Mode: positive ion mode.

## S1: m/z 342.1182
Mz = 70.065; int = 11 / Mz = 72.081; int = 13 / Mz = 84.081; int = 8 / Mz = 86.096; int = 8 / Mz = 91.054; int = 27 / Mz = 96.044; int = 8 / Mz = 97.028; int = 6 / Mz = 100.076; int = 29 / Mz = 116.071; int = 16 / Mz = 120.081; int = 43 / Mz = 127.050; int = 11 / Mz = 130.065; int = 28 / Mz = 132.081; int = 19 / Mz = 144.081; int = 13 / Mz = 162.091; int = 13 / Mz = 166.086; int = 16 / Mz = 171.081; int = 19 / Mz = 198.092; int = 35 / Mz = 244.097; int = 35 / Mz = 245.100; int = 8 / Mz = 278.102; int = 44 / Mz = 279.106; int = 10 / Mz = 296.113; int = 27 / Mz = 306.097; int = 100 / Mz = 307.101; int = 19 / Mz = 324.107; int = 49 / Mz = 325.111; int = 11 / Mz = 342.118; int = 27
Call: Likely formula C15H19NO8 ([M+H]+, ion C15H20NO8+). Retention 0.5 min.
Peak formulas, by exact mass: 70.065: C4H8N+; 72.081: C4H10N+; 84.081: C5H10N+; 86.096: C5H12N+; 91.054: C7H7+; 96.044: C5H6NO+; 97.028: C5H5O2+; 100.076: C5H10NO+; 116.071: C5H10NO2+; 120.081: C8H10N+; 130.065: C9H8N+; 132.081: C9H10N+; 144.081: C10H10N+ loss of C5H10O8; 162.091: C10H12NO+ loss of C5H8O7; 166.086: C9H12NO2+ loss of C6H8O6; 171.081: C12H11O+ loss of C3H9NO7; 198.092: C13H12NO+ loss of C2H8O7; 244.097: C14H14NO3+ loss of CH6O5; 278.102: C14H16NO5+ loss of CH2O2 + H2O; 296.113: C14H18NO6+ loss of CH2O2; 306.097: C15H16NO6+ loss of 2 H2O; 324.107: C15H18NO7+ loss of H2O; 342.118: C15H20NO8+ precursor
Possible structures for C15H19NO8 [M+H]+ (probability): O=C(O)C(Cc1ccccc1)NCC(=O)C(O)C(O)C(O)C(=O)O, p=0.13; O=C(O)C(Cc1ccccc1)NC(=O)C1OC(O)C(O)C(O)C1O (in silico), p=0.11; something else, p=0.76

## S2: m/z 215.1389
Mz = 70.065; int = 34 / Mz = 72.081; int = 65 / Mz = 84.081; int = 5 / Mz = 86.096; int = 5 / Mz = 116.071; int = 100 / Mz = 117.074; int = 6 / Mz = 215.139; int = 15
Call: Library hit: Valylproline; C10H18N2O3; [M+H]+; CC(C)C(N)C(=O)N1CCCC1C(=O)O. Retention 0.4 min.
Peak formulas, by exact mass: 70.065: C4H8N+ pyrrolinium (proline/pyrrolidine immonium); 72.081: C4H10N+ valine immonium; 84.081: C5H10N+ loss of C5H9NO3; 86.096: C5H12N+ loss of C5H7NO3; 116.071: C5H10NO2+ (*N1CCCC1C(=O)O); 215.139: C10H19N2O3+ precursor

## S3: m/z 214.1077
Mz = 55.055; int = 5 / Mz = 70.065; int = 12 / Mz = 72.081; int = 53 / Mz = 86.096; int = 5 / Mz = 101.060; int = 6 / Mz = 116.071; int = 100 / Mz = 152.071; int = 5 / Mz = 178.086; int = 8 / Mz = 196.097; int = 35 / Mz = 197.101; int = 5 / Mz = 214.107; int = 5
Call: Ion formula C10H16NO4+; adduct and structure open. Retention 0.6 min.
Peak formulas, by exact mass: 55.055: C4H7+ loss of C6H9NO4; 70.065: C4H8N+ loss of C6H8O4; 72.081: C4H10N+ loss of C6H6O4; 86.096: C5H12N+ loss of C5H4O4; 101.060: C5H9O2+ loss of C5H7NO2; 116.071: C5H10NO2+ loss of C5H6O2; 152.071: C8H10NO2+ loss of C2H6O2; 178.086: C10H12NO2+ loss of 2 H2O; 196.097: C10H14NO3+ loss of H2O; 214.107: C10H16NO4+ precursor

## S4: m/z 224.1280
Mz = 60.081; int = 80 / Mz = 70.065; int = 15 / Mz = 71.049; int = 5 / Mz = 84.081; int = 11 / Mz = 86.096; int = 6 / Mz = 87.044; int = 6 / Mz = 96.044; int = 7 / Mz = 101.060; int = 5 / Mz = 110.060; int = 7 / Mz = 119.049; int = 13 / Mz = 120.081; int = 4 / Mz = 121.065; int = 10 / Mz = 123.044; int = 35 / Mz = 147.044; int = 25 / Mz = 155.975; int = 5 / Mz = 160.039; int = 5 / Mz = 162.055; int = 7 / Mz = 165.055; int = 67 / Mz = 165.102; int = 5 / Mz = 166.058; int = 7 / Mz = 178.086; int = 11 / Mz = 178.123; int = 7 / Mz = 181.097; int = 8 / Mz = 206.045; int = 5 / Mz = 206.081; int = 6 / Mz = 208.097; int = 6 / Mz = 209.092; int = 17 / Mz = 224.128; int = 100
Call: Ion formula C12H18NO3+; adduct and structure open. Retention 0.4 min.
Peak formulas, by exact mass: 60.081: C3H10N+ loss of C9H8O3; 70.065: C4H8N+ loss of C8H10O3; 71.049: C4H7O+ loss of C8H11NO2; 84.081: C5H10N+ loss of C7H8O3; 86.096: C5H12N+ loss of C7H6O3; 87.044: C4H7O2+ loss of C8H11NO; 96.044: C5H6NO+ loss of C7H12O2; 101.060: C5H9O2+ loss of C7H9NO; 110.060: C6H8NO+ loss of C6H10O2; 119.049: C8H7O+ loss of C4H11NO2; 120.081: C8H10N+ loss of C4H8O3; 121.065: C8H9O+ loss of C4H9NO2; 123.044: C7H7O2+ loss of C5H11NO; 147.044: C9H7O2+ loss of C3H11NO; 162.055: C9H8NO2+ loss of C3H10O; 165.055: C9H9O3+ loss of C3H9N; 178.086: C10H12NO2+ loss of C2H6O; 178.123: C11H16NO+ loss of CH2O2; 208.097: C11H14NO3+ loss of CH4; 224.128: C12H18NO3+ precursor

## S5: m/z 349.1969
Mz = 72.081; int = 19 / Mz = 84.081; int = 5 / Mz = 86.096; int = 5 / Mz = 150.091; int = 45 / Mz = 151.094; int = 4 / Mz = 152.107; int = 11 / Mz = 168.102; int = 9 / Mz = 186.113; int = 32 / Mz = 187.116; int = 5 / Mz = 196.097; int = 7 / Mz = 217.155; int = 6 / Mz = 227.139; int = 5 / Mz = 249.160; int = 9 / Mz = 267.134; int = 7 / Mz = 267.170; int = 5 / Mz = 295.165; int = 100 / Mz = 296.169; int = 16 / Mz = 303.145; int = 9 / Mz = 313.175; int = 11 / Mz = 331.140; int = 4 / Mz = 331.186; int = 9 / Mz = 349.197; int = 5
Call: Likely formula C15H28N2O7 ([M+H]+, ion C15H29N2O7+). Retention 0.5 min.
Peak formulas, by exact mass: 72.081: C4H10N+; 84.081: C5H10N+; 86.096: C5H12N+; 150.091: C9H12NO+ loss of C6H17NO6; 152.107: C9H14NO+ loss of C6H15NO6; 168.102: C9H14NO2+ loss of C6H15NO5; 186.113: C9H16NO3+ loss of C6H13NO4; 217.155: C10H21N2O3+ loss of C5H8O4; 227.139: C11H19N2O3+ loss of C4H10O4; 249.160: C14H21N2O2+ loss of CH8O5; 267.134: C13H19N2O4+ loss of C2H10O3; 267.170: C14H23N2O3+ loss of CH6O4; 295.165: C15H23N2O4+ loss of 3 H2O; 303.145: C14H23O7+ loss of CH6N2; 313.175: C15H25N2O5+ loss of 2 H2O; 331.186: C15H27N2O6+ loss of H2O; 349.197: C15H29N2O7+ precursor

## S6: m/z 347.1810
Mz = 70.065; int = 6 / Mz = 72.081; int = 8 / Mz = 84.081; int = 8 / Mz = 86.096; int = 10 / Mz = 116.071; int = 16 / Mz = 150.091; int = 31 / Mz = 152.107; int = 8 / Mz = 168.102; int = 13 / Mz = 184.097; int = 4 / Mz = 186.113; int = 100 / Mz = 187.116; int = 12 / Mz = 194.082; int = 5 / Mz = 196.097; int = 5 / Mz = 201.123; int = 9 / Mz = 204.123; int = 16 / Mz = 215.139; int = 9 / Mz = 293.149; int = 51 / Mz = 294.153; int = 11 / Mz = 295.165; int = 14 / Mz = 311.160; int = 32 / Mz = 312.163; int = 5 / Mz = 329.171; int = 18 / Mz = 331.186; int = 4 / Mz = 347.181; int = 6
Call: Likely formula C15H26N2O7 ([M+H]+, ion C15H27N2O7+). Retention 0.6 min.
Peak formulas, by exact mass: 70.065: C4H8N+; 72.081: C4H10N+; 84.081: C5H10N+; 86.096: C5H12N+; 116.071: C5H10NO2+; 150.091: C9H12NO+ loss of C6H15NO6; 152.107: C9H14NO+ loss of C6H13NO6; 168.102: C9H14NO2+ loss of C6H13NO5; 184.097: C9H14NO3+ loss of C6H13NO4; 186.113: C9H16NO3+ loss of C6H11NO4; 196.097: C10H14NO3+ loss of C5H13NO4; 201.123: C9H17N2O3+ loss of C6H10O4; 204.123: C9H18NO4+ loss of C6H9NO3; 215.139: C10H19N2O3+ loss of C5H8O4; 293.149: C15H21N2O4+ loss of 3 H2O; 311.160: C15H23N2O5+ loss of 2 H2O; 329.171: C15H25N2O6+ loss of H2O; 347.181: C15H27N2O7+ precursor

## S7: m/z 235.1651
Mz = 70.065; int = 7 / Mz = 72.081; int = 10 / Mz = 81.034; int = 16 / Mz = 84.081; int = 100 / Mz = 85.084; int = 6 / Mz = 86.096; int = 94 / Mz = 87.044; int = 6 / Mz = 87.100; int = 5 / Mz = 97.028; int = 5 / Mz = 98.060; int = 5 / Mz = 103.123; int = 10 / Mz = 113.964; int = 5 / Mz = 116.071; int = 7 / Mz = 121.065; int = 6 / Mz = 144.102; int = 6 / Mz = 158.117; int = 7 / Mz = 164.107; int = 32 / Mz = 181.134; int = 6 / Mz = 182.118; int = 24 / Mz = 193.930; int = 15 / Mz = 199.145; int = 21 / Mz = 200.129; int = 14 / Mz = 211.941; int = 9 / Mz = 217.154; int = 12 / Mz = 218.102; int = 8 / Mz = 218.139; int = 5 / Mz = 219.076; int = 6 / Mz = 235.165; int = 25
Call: Ion formula C10H23N2O4+; adduct and structure open. Retention 0.4 min.
Peak formulas, by exact mass: 70.065: C4H8N+ loss of C6H15NO4; 72.081: C4H10N+ loss of C6H13NO4; 81.034: C5H5O+ loss of C5H18N2O3; 84.081: C5H10N+ loss of C5H13NO4; 86.096: C5H12N+ loss of C5H11NO4; 87.044: C4H7O2+ loss of C6H16N2O2; 97.028: C5H5O2+ loss of C5H18N2O2; 98.060: C5H8NO+ loss of C5H15NO3; 103.123: C5H15N2+ loss of C5H8O4; 116.071: C5H10NO2+ loss of C5H13NO2; 121.065: C8H9O+ loss of C2H14N2O3; 144.102: C7H14NO2+ loss of C3H9NO2; 158.117: C8H16NO2+ loss of C2H7NO2; 164.107: C10H14NO+ loss of H9NO3; 181.134: C10H17N2O+ loss of 3 H2O; 182.118: C10H16NO2+ loss of 2 H2O + NH3; 199.145: C10H19N2O2+ loss of 2 H2O; 200.129: C10H18NO3+ loss of H2O + NH3; 217.154: C10H21N2O3+ loss of H2O; 218.139: C10H20NO4+ loss of NH3; 235.165: C10H23N2O4+ precursor

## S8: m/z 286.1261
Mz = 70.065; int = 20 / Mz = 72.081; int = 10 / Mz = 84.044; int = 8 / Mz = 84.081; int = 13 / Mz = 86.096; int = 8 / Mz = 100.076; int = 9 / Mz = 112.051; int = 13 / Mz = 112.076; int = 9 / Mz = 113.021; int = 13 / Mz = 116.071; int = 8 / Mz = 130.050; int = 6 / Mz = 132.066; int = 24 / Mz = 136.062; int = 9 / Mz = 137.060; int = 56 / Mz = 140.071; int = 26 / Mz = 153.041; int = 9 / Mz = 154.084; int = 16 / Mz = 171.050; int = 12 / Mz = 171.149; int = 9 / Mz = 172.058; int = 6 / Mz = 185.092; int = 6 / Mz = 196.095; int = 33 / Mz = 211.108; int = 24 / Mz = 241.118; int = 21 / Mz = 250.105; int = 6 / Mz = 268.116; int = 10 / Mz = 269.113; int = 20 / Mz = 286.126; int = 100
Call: Ion formula C11H21NNaO6+; adduct and structure open. Another ion of the same compound would help confirm this. Retention 0.4 min.
Peak formulas, by exact mass: 70.065: C4H8N+; 72.081: C4H10N+; 84.044: C4H6NO+; 84.081: C5H10N+; 86.096: C5H12N+; 100.076: C5H10NO+ loss of C6H11NaO5; 112.076: C6H10NO+ loss of C5H11NaO5; 113.021: C3H6NaO3+ loss of C8H15NO3; 116.071: C5H10NO2+ loss of C6H11NaO4; 130.050: C5H8NO3+ loss of C6H13NaO3; 132.066: C5H10NO3+ loss of C6H11NaO3; 137.060: C8H9O2+ loss of C3H12NNaO4; 140.071: C7H10NO2+ loss of C4H11NaO4; 154.084: C6H13NNaO2+ loss of C5H8O4; 172.058: C5H11NNaO4+ loss of C6H10O2; 196.095: C8H15NNaO3+ loss of C3H6O3; 268.116: C11H19NNaO5+ loss of H2O; 286.126: C11H21NNaO6+ precursor

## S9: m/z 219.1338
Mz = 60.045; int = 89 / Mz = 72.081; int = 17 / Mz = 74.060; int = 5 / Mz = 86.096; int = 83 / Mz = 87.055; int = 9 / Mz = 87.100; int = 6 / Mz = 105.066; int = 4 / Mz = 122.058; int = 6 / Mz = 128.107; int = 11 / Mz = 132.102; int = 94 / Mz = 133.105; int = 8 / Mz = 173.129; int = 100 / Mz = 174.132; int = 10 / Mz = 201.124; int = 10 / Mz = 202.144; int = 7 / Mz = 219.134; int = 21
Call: Serylleucine, C9H18N2O4, [M+H]+, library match (level 2). SMILES CC(C)CC(NC(=O)C(N)CO)C(=O)O Ambiguous: Ser-Ile (CCC(C)C(NC(=O)C(N)CO)C(=O)O) fits too. Retention 0.5 min.
Peak formulas, by exact mass: 60.045: C2H6NO+ loss of C7H13NO3; 72.081: C4H10N+ loss of C5H9NO4; 74.060: C3H8NO+ loss of C6H11NO3; 86.096: C5H12N+ loss of C4H7NO4; 87.055: C3H7N2O+ loss of C6H12O3; 105.066: C3H9N2O2+ loss of C6H10O2; 128.107: C7H14NO+ loss of C2H5NO3; 132.102: C6H14NO2+ loss of C3H5NO2; 173.129: C8H17N2O2+ loss of CH2O2; 201.124: C9H17N2O3+ loss of H2O; 219.134: C9H19N2O4+ precursor

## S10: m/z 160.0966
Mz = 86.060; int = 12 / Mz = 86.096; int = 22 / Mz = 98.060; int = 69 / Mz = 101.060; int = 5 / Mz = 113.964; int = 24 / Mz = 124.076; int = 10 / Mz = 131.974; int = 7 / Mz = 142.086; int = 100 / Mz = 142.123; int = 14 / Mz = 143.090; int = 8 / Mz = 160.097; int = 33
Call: Likely formula C7H13NO3 ([M+H]+, ion C7H14NO3+). Class: Pyrrolidines. Retention 0.4 min.
Peak formulas, by exact mass: 86.060: C4H8NO+ loss of C3H6O2; 86.096: C5H12N+ loss of C2H2O3; 98.060: C5H8NO+ loss of C2H6O2; 101.060: C5H9O2+ loss of C2H5NO; 124.076: C7H10NO+ loss of 2 H2O; 142.086: C7H12NO2+ loss of H2O; 160.097: C7H14NO3+ precursor
Possible structures for C7H13NO3 [M+H]+ (probability): 1-(2,3-dihydroxypropyl)pyrrolidin-2-one, O=C1CCCN1CC(O)CO (in silico), p=0.19; something else, p=0.81

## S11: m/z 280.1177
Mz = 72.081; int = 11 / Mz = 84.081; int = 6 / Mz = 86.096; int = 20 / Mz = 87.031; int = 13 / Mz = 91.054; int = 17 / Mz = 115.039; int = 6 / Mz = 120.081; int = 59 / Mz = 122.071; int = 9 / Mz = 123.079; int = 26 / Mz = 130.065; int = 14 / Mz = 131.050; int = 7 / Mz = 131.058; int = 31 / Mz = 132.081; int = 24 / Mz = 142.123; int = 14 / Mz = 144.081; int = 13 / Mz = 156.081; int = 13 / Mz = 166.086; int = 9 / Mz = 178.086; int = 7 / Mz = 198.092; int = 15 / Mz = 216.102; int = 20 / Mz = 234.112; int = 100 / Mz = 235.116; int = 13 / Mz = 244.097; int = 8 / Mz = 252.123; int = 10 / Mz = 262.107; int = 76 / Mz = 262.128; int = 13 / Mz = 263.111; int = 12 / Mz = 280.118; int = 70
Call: Ion formula C14H18NO5+; adduct and structure open. Class: Carboxylic acids and derivatives. Retention 0.6 min.
Peak formulas, by exact mass: 72.081: C4H10N+; 84.081: C5H10N+ loss of C9H8O5; 86.096: C5H12N+ loss of C9H6O5; 91.054: C7H7+ loss of C7H11NO5; 115.039: C5H7O3+ loss of C9H11NO2; 120.081: C8H10N+ loss of C6H8O5; 130.065: C9H8N+ loss of C5H10O5; 131.050: C9H7O+ loss of C5H11NO4; 132.081: C9H10N+ loss of C5H8O5; 144.081: C10H10N+ loss of C4H8O5; 156.081: C11H10N+ loss of C3H8O5; 166.086: C9H12NO2+ loss of C5H6O3; 178.086: C10H12NO2+ loss of C4H6O3; 198.092: C13H12NO+ loss of CH6O4; 216.102: C13H14NO2+ loss of CH2O2 + H2O; 234.112: C13H16NO3+ loss of CH2O2; 244.097: C14H14NO3+ loss of 2 H2O; 252.123: C13H18NO4+ loss of CO; 262.107: C14H16NO4+ loss of H2O; 280.118: C14H18NO5+ precursor

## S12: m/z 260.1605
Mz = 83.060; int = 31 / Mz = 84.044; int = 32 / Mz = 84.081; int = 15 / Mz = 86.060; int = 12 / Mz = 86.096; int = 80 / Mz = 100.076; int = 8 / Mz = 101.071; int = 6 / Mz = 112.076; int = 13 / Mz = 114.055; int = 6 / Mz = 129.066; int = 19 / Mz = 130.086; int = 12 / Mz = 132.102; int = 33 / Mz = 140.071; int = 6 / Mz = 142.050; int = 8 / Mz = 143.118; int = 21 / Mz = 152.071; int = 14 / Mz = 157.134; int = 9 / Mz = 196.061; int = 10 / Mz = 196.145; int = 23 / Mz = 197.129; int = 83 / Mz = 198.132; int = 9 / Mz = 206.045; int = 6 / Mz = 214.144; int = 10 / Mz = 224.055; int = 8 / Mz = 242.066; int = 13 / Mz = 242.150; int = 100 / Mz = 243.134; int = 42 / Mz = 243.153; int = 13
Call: Likely formula C11H21N3O4 ([M+H]+, ion C11H22N3O4+). Retention 0.5 min.
Peak formulas, by exact mass: 83.060: C4H7N2+ loss of C7H15NO4; 84.044: C4H6NO+ loss of C7H16N2O3; 84.081: C5H10N+ loss of C6H12N2O4; 86.060: C4H8NO+ loss of C7H14N2O3; 86.096: C5H12N+ loss of C6H10N2O4; 100.076: C5H10NO+ loss of C6H12N2O3; 101.071: C4H9N2O+ loss of C7H13NO3; 112.076: C6H10NO+ loss of C5H12N2O3; 114.055: C5H8NO2+ loss of C6H14N2O2; 129.066: C5H9N2O2+ loss of C6H13NO2; 130.086: C6H12NO2+ loss of C5H10N2O2; 132.102: C6H14NO2+ loss of C5H8N2O2; 140.071: C7H10NO2+ loss of C4H12N2O2; 142.050: C6H8NO3+ loss of C5H14N2O; 143.118: C7H15N2O+ loss of C4H7NO3; 152.071: C8H10NO2+ loss of C3H12N2O2; 157.134: C8H17N2O+ loss of C3H5NO3; 196.145: C10H18N3O+ loss of CH2O2 + H2O; 197.129: C10H17N2O2+ loss of CH5NO2; 242.150: C11H20N3O3+ loss of H2O; 243.134: C11H19N2O4+ loss of NH3
Possible structures for C11H21N3O4 [M+H]+ (probability): Gln-Ile, CCC(C)C(NC(=O)C(N)CCC(N)=O)C(=O)O, p=0.10; Gln-Leu, CC(C)CC(NC(=O)C(N)CCC(N)=O)C(=O)O, p=0.06; something else, p=0.84

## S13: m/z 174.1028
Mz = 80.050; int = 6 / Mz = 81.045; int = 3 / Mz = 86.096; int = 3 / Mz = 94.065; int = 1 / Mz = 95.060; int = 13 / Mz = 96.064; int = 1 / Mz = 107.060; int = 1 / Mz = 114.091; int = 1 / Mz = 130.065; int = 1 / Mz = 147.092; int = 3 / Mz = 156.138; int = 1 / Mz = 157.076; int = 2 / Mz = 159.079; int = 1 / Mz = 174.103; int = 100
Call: Likely formula C10H11N3 ([M+H]+, ion C10H12N3+). Retention 0.5 min.
Peak formulas, by exact mass: 80.050: C5H6N+ loss of C5H6N2; 81.045: C4H5N2+ loss of C6H7N; 94.065: C6H8N+ loss of C4H4N2; 95.060: C5H7N2+ loss of C5H5N; 107.060: C6H7N2+ loss of C4H5N; 130.065: C9H8N+ loss of CH4N2; 147.092: C9H11N2+ loss of HCN; 157.076: C10H9N2+ loss of NH3; 174.103: C10H12N3+ precursor

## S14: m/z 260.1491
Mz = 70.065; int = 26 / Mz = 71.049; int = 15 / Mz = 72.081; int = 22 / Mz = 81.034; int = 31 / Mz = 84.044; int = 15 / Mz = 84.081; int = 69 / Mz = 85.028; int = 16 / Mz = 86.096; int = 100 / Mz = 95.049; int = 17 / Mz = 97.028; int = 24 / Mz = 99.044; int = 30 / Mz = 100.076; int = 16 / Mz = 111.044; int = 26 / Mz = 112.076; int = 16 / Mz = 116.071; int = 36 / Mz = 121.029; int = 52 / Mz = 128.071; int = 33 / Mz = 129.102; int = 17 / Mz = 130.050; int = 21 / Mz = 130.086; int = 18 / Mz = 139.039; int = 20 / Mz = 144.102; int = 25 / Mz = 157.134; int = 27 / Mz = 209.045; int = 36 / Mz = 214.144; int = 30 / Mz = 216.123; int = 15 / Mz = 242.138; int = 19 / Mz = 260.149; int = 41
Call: Likely formula C12H21NO5 ([M+H]+, ion C12H22NO5+). Retention 0.5 min.
Peak formulas, by exact mass: 70.065: C4H8N+ loss of C8H14O5; 71.049: C4H7O+ loss of C8H15NO4; 72.081: C4H10N+ loss of C8H12O5; 81.034: C5H5O+ loss of C7H17NO4; 84.044: C4H6NO+ loss of C8H16O4; 84.081: C5H10N+ loss of C7H12O5; 85.028: C4H5O2+ loss of C8H17NO3; 86.096: C5H12N+ loss of C7H10O5; 95.049: C6H7O+ loss of C6H15NO4; 97.028: C5H5O2+ loss of C7H17NO3; 99.044: C5H7O2+ loss of C7H15NO3; 100.076: C5H10NO+ loss of C7H12O4; 111.044: C6H7O2+ loss of C6H15NO3; 112.076: C6H10NO+ loss of C6H12O4; 116.071: C5H10NO2+ loss of C7H12O3; 121.029: C7H5O2+ loss of C5H17NO3; 128.071: C6H10NO2+ loss of C6H12O3; 130.050: C5H8NO3+ loss of C7H14O2; 130.086: C6H12NO2+ loss of C6H10O3; 139.039: C7H7O3+ loss of C5H15NO2; 144.102: C7H14NO2+ loss of C5H8O3; 214.144: C11H20NO3+ loss of CH2O2; 216.123: C10H18NO4+ loss of C2H4O; 242.138: C12H20NO4+ loss of H2O; 260.149: C12H22NO5+ precursor

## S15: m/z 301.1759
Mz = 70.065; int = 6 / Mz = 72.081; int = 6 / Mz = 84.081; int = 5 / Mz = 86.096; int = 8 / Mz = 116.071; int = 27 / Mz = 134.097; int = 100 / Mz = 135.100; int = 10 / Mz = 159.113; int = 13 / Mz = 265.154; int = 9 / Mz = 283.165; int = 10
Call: Best ion formula, uncertain: C14H25N2O5+. Retention 0.6 min.
Peak formulas, by exact mass: 70.065: C4H8N+; 72.081: C4H10N+; 84.081: C5H10N+; 86.096: C5H12N+; 116.071: C5H10NO2+ loss of C9H15NO3; 134.097: C9H12N+ loss of C5H13NO5; 159.113: C7H15N2O2+ loss of C7H10O3; 265.154: C14H21N2O3+ loss of 2 H2O; 283.165: C14H23N2O4+ loss of H2O

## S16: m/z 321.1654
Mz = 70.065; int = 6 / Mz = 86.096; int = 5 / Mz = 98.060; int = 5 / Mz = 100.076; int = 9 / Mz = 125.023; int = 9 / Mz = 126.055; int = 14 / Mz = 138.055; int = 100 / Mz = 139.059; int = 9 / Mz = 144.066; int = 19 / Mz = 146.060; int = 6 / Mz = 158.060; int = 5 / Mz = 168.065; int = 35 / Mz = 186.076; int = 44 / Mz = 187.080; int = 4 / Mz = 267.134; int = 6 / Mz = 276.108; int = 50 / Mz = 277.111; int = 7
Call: Ion formula C13H25N2O7+; adduct and structure open. Retention 0.5 min.
Peak formulas, by exact mass: 70.065: C4H8N+; 86.096: C5H12N+; 98.060: C5H8NO+; 100.076: C5H10NO+; 125.023: C6H5O3+ loss of C7H20N2O4; 126.055: C6H8NO2+ loss of C7H17NO5; 138.055: C7H8NO2+ loss of C6H17NO5; 144.066: C6H10NO3+ loss of C7H15NO4; 146.060: C9H8NO+ loss of C4H17NO6; 158.060: C10H8NO+ loss of C3H17NO6; 168.065: C8H10NO3+ loss of C5H15NO4; 186.076: C8H12NO4+ loss of C5H13NO3; 267.134: C13H19N2O4+ loss of 3 H2O; 276.108: C11H18NO7+ loss of C2H7N

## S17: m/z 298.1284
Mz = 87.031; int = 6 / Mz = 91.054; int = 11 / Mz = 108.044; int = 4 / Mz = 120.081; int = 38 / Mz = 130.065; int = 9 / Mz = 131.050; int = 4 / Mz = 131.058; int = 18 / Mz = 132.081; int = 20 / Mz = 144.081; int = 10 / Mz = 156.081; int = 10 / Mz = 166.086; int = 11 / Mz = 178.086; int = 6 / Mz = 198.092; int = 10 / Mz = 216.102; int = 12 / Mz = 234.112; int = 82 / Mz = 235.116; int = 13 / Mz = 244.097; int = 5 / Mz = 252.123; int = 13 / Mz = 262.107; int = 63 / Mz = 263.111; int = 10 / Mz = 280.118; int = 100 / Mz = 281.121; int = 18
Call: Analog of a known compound (O=CC(NC(Cc1ccccc1)C(=O)O)C(O)C(O)C(O)CO); mass difference -30.0106, -CH2O. That gives C14H19NO6 ([M+H]+). The link is tentative. Retention 0.6 min.
Peak formulas, by exact mass: 91.054: C7H7+; 120.081: C8H10N+ loss of C6H10O6; 130.065: C9H8N+ loss of C5H12O6; 131.050: C9H7O+ loss of C5H13NO5; 132.081: C9H10N+ loss of C5H10O6; 144.081: C10H10N+ loss of C4H10O6; 156.081: C11H10N+ loss of C3H10O6; 166.086: C9H12NO2+ loss of C5H8O4; 178.086: C10H12NO2+ loss of C4H8O4; 198.092: C13H12NO+ loss of CH8O5; 216.102: C13H14NO2+ loss of CH6O4; 234.112: C13H16NO3+ loss of CH2O2 + H2O; 244.097: C14H14NO3+ loss of 3 H2O; 252.123: C13H18NO4+ loss of CH2O2; 262.107: C14H16NO4+ loss of 2 H2O; 280.118: C14H18NO5+ loss of H2O

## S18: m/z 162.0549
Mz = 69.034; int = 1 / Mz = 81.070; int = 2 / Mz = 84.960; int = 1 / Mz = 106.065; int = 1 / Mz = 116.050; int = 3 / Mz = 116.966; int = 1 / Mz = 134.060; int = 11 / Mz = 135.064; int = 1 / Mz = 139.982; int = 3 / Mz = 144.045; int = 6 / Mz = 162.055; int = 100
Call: Ion formula C9H8NO2+; adduct and structure open. Retention 0.5 min.
Peak formulas, by exact mass: 69.034: C4H5O+ loss of C5H3NO; 106.065: C7H8N+ loss of C2O2; 116.050: C8H6N+ loss of CH2O2; 134.060: C8H8NO+ loss of CO; 144.045: C9H6NO+ loss of H2O; 162.055: C9H8NO2+ precursor

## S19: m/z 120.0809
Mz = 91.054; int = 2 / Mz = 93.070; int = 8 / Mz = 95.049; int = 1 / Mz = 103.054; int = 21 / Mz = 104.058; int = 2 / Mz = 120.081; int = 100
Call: Ion formula C8H10N+; adduct and structure open. Co-elutes with S17, which gives this ion as a fragment: possibly formed in the source. Retention 0.5 min.
Peak formulas, by exact mass: 91.054: C7H7+ loss of CH3N; 93.070: C7H9+ loss of HCN; 103.054: C8H7+ loss of NH3; 120.081: C8H10N+ precursor

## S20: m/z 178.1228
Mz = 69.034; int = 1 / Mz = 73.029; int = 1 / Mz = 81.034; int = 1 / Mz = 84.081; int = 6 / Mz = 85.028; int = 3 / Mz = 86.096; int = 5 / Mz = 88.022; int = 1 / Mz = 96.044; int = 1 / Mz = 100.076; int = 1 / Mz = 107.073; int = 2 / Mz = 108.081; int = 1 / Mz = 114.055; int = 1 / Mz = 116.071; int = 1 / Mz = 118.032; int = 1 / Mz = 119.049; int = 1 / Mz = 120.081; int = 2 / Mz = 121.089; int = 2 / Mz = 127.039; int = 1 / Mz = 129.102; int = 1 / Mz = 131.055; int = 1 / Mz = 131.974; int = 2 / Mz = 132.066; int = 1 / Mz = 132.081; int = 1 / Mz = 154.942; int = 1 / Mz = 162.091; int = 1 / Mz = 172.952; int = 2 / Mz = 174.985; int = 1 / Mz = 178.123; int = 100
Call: Ion formula C11H16NO+; adduct and structure open. Retention 0.5 min.
Peak formulas, by exact mass: 69.034: C4H5O+ loss of C7H11N; 81.034: C5H5O+ loss of C6H11N; 84.081: C5H10N+ loss of C6H6O; 86.096: C5H12N+ loss of C6H4O; 96.044: C5H6NO+ loss of C6H10; 100.076: C5H10NO+ loss of C6H6; 107.073: C7H9N+•; 108.081: C7H10N+ loss of C4H6O; 119.049: C8H7O+ loss of C3H9N; 120.081: C8H10N+ loss of C3H6O; 121.089: C8H11N+•; 132.081: C9H10N+ loss of C2H6O; 162.091: C10H12NO+ loss of CH4; 178.123: C11H16NO+ precursor

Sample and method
Source: Homo sapiens
Instrument: Q Exactive
Study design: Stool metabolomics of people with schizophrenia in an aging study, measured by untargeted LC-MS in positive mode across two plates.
Method: positive mode, Q Exactive
Clinical group: schizophrenia
Material: stool
Data set: Schizophrenia and aging study
Repository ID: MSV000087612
